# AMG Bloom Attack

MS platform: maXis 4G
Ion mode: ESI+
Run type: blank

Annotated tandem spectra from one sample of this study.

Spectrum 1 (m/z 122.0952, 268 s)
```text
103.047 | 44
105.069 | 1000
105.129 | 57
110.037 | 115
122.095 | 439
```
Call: Ion formula C8H12N+; adduct and structure open. Estimated probability 0.99.
Fragment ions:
  122.095: C8H12N+ precursor
  105.069: C8H9+

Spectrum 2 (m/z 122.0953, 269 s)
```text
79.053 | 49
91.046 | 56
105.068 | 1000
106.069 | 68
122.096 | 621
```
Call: Ion formula C8H12N+; adduct and structure open. Likely class: Benzene and substituted derivatives. Estimated probability 1.00.
Fragment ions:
  122.096: C8H12N+ precursor
  105.068: C8H9+
  79.053: C6H7+

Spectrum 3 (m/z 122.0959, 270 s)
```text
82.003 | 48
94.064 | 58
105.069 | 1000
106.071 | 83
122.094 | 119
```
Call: Ion formula C8H12N+; adduct and structure open. Estimated probability 1.00.
Fragment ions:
  105.069: C8H9+
  94.064: C6H8N+

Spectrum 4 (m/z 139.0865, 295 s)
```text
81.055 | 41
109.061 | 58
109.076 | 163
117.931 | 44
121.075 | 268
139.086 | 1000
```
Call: Ion C7H11N2O+, likely [M+H]+ of C7H10N2O; structure open. Estimated probability 0.93.
Fragment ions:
  139.086: C7H11N2O+ precursor
  121.075: C7H9N2+
  109.076: C6H9N2+
Candidates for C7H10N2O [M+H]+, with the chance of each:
  (5-ethenyl-1-methylimidazol-2-yl)methanol, C=Cc1cnc(CO)n1C (28%)
  6,7-dihydro-5H-pyrrolo[1,2-c]imidazol-3-ylmethanol, OCc1ncc2n1CCC2 (11%)
  (5-cyclopropyl-1H-imidazol-2-yl)methanol, OCc1ncc(C2CC2)[nH]1 (11%)
  not listed (50%)

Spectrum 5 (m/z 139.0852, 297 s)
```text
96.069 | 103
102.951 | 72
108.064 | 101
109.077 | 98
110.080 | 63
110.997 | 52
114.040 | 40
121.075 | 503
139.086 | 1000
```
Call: Ion C7H11N2O+, likely [M+H]+ of C7H10N2O; structure open. Estimated probability 0.91.
Fragment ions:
  139.086: C7H11N2O+ precursor
  121.075: C7H9N2+
  109.077: C6H9N2+
Candidates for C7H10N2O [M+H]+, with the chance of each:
  2-(3-methylpyrazin-2-yl)ethanol, Cc1nccnc1CCO (23%)
  2-(6-methylpyrazin-2-yl)ethanol, Cc1cncc(CCO)n1 (21%)
  2-(5-methylpyrazin-2-yl)ethanol, Cc1cnc(CCO)cn1 (5%)
  3-(2-methyl-1H-imidazol-5-yl)prop-2-en-1-ol, Cc1ncc(C=CCO)[nH]1 (3%)
  not listed (48%)

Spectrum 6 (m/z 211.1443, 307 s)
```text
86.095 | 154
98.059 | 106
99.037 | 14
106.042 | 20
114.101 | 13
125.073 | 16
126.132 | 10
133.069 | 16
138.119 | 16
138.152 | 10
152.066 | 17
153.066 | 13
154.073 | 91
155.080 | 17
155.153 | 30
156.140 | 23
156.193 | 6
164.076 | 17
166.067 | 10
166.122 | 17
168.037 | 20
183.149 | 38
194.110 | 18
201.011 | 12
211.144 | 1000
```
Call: Ion formula C11H19N2O2+; adduct and structure open. Estimated probability 0.92.
Fragment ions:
  211.144: C11H19N2O2+ precursor
  183.149: C10H19N2O+
  166.122: C10H16NO+
  155.153: C9H19N2+
  155.080: C7H11N2O2+
  153.066: C7H9N2O2+
  98.059: C5H8NO+
  86.095: C5H12N+
Candidates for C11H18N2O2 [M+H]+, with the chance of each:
  Cyclo(proline-leucine), CC(C)CC1NC(=O)C2CCCN2C1=O (12%)
  CCCCC1NC(=O)C2CCCN2C1=O (7%)
  not listed (81%)

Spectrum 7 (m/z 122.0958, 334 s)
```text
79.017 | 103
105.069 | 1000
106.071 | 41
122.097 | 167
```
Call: Ion formula C8H12N+; adduct and structure open. Estimated probability 0.96.
Fragment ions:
  122.097: C8H12N+ precursor
  105.069: C8H9+

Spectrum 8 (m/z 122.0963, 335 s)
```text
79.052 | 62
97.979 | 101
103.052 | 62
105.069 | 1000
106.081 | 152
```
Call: Ion formula C8H12N+; adduct and structure open. Likely class: Benzene and substituted derivatives. Estimated probability 1.00.
Fragment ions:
  105.069: C8H9+
  79.052: C6H7+

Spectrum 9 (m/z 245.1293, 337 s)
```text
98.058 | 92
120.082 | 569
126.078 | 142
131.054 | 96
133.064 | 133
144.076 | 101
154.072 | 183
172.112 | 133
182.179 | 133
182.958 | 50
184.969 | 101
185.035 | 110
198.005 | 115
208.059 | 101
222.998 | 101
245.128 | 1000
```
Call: Ion C14H17N2O2+, likely [M+H]+ of C14H16N2O2; structure open. Estimated probability 0.91.
Fragment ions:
  245.128: C14H17N2O2+ precursor
  172.112: C12H14N+
  133.064: C9H9O+
  120.082: C8H10N+
Candidates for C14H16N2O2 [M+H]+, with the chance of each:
  cyclo(L-Phe-D-Pro), O=C1NC(Cc2ccccc2)C(=O)N2CCCC12 (34%)
  not listed (66%)

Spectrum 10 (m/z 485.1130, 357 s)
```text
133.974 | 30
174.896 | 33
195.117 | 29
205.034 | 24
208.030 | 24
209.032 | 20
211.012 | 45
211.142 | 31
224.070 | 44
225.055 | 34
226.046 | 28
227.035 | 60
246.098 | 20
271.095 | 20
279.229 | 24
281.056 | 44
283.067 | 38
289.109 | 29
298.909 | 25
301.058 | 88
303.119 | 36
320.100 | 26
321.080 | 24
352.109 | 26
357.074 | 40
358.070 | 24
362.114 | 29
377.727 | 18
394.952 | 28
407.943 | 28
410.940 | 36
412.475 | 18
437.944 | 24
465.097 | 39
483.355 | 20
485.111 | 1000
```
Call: Ion formula C23H21F3N2NaO3S+; adduct and structure open. This ion alone may not settle the call. Estimated probability 0.97.

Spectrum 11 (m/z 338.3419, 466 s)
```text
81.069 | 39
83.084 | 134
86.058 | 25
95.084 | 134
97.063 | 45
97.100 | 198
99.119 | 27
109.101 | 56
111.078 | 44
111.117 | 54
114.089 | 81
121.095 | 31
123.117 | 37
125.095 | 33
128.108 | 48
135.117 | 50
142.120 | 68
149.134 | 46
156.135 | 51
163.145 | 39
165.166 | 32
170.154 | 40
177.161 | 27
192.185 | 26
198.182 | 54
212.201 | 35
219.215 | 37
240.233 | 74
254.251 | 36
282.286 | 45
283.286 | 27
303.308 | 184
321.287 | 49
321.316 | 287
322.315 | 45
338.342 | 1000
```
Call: Ion C22H44NO+, likely [M+H]+ of C22H43NO; structure open. Likely class: Fatty Acyls. Estimated probability 0.95.
Fragment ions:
  338.342: C22H44NO+ precursor
  321.316: C22H41O+
  240.233: C15H30NO+
  212.201: C13H26NO+
  170.154: C10H20NO+
  149.134: C11H17+
  135.117: C10H15+
  128.108: C7H14NO+
  125.095: C8H13O+
  123.117: C9H15+
  111.117: C8H15+
  109.101: C8H13+
  97.100: C7H13+
  97.063: C6H9O+
  95.084: C7H11+
  86.058: C4H8NO+
  83.084: C6H11+
  81.069: C6H9+

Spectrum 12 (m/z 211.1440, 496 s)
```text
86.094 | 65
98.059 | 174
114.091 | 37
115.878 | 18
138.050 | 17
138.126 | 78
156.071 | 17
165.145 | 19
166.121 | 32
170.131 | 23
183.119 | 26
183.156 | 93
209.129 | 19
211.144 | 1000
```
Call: Ion C11H19N2O2+, likely [M+H]+ of C11H18N2O2; structure open. Likely class: Carboxylic acids and derivatives. Estimated probability 0.94.
Fragment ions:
  211.144: C11H19N2O2+ precursor
  166.121: C10H16NO+
  138.126: C9H16N+
  114.091: C6H12NO+
  98.059: C5H8NO+
Candidates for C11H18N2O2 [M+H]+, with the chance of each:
  Cyclo(proline-leucine), CC(C)CC1NC(=O)C2CCCN2C1=O (43%)
  CCCCC1NC(=O)C2CCCN2C1=O (15%)
  not listed (42%)

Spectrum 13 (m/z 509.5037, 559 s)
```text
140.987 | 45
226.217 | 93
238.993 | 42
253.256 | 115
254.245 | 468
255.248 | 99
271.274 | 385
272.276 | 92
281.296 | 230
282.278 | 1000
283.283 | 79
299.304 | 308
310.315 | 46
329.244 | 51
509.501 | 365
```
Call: Ion C32H65N2O2+, likely [M+H]+ of C32H64N2O2; structure open. Likely class: Fatty Acyls. Estimated probability 0.91.
Fragment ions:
  509.501: C32H65N2O2+ precursor
  299.304: C18H39N2O+
  282.278: C18H36NO+
  281.296: C18H37N2+
  271.274: C16H35N2O+
  254.245: C16H32NO+
  226.217: C14H28NO+
Candidates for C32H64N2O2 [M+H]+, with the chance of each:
  N-[2-(tetradecanoylamino)ethyl]hexadecanamide, CCCCCCCCCCCCCCCC(=O)NCCNC(=O)CCCCCCCCCCCCC (50%)
  not listed (50%)

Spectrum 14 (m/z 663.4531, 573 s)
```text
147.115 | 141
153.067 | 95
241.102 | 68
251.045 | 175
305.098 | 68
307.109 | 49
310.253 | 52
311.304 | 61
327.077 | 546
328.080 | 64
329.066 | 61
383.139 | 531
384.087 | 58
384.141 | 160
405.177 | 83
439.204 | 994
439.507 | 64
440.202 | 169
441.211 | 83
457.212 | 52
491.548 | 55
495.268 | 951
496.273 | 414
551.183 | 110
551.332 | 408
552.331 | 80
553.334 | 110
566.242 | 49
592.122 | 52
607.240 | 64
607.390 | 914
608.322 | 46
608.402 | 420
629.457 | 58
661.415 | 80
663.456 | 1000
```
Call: Tentative: Tris(2,4-di-tert-butylphenyl)phosphate (C42H63O4P, [M+H]+), CC(C)(C)c1ccc(OP(=O)(Oc2ccc(C(C)(C)C)cc2C(C)(C)C)Oc2ccc(C(C)(C)C)cc2C(C)(C)C)c(C(C)(C)C)c1, or a close isomer. Compound class: Organic acids and derivatives / Organic phosphoric acids and derivatives.
Fragment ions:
  663.456: C42H64O4P+ precursor
  607.390: C38H56O4P+
  551.332: C34H48O4P+
  495.268: C30H40O4P+
  439.204: C26H32O4P+
  383.139: C22H24O4P+

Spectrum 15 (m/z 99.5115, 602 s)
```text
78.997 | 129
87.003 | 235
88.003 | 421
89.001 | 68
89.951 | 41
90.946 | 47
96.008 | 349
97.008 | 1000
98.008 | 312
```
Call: Unknown.

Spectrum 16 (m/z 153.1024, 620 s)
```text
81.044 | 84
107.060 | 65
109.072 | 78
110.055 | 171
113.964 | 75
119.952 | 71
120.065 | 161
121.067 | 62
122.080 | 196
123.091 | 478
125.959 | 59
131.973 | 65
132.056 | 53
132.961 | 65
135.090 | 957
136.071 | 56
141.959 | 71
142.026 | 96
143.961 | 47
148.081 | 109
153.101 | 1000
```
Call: Ion C8H13N2O+, likely [M+H]+ of C8H12N2O; structure open. Estimated probability 0.95.
Fragment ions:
  153.101: C8H13N2O+ precursor
  135.090: C8H11N2+
  123.091: C7H11N2+
  107.060: C6H7N2+
  81.044: C4H5N2+
Candidates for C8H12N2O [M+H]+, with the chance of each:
  CCc1cnc(CCO)cn1 (in silico) (4%)
  (3,5,6-trimethylpyrazin-2-yl)methanol, Cc1nc(C)c(CO)nc1C (4%)
  Cc1cc(N)c(CCO)cn1 (in silico) (4%)
  CCc1cncc(CCO)n1 (in silico) (3%)
  not listed (85%)

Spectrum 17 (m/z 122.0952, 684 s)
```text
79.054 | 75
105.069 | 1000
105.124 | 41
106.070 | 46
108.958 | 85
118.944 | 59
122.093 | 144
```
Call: Ion formula C8H12N+; adduct and structure open. Likely class: Benzene and substituted derivatives. Estimated probability 1.00.
Fragment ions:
  105.069: C8H9+
  79.054: C6H7+

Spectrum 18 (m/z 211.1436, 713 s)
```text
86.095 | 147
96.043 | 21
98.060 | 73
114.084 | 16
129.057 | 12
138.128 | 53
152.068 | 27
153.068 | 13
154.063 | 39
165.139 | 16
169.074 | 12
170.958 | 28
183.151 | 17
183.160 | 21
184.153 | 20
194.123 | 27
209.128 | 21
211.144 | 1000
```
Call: Ion formula C11H19N2O2+; adduct and structure open. Likely class: Carboxylic acids and derivatives. Estimated probability 0.91.
Fragment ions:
  211.144: C11H19N2O2+ precursor
  165.139: C10H17N2+
  138.128: C9H16N+
  98.060: C5H8NO+
  96.043: C5H6NO+
  86.095: C5H12N+
Candidates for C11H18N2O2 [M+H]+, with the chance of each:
  Cyclo(proline-leucine), CC(C)CC1NC(=O)C2CCCN2C1=O (7%)
  CCCCC1NC(=O)C2CCCN2C1=O (5%)
  not listed (88%)

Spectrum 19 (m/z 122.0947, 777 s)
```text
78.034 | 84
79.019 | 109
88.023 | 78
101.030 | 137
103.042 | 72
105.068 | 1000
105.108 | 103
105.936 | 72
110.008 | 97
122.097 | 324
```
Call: Ion formula C8H12N+; adduct and structure open. Estimated probability 0.92.
Fragment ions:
  122.097: C8H12N+ precursor
  105.068: C8H9+
  78.034: C5H4N+

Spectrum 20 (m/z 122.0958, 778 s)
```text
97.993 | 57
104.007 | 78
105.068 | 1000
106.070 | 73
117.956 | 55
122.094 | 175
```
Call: Ion formula C8H12N+; adduct and structure open. Likely class: Benzene and substituted derivatives. Estimated probability 0.99.
Fragment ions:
  105.068: C8H9+
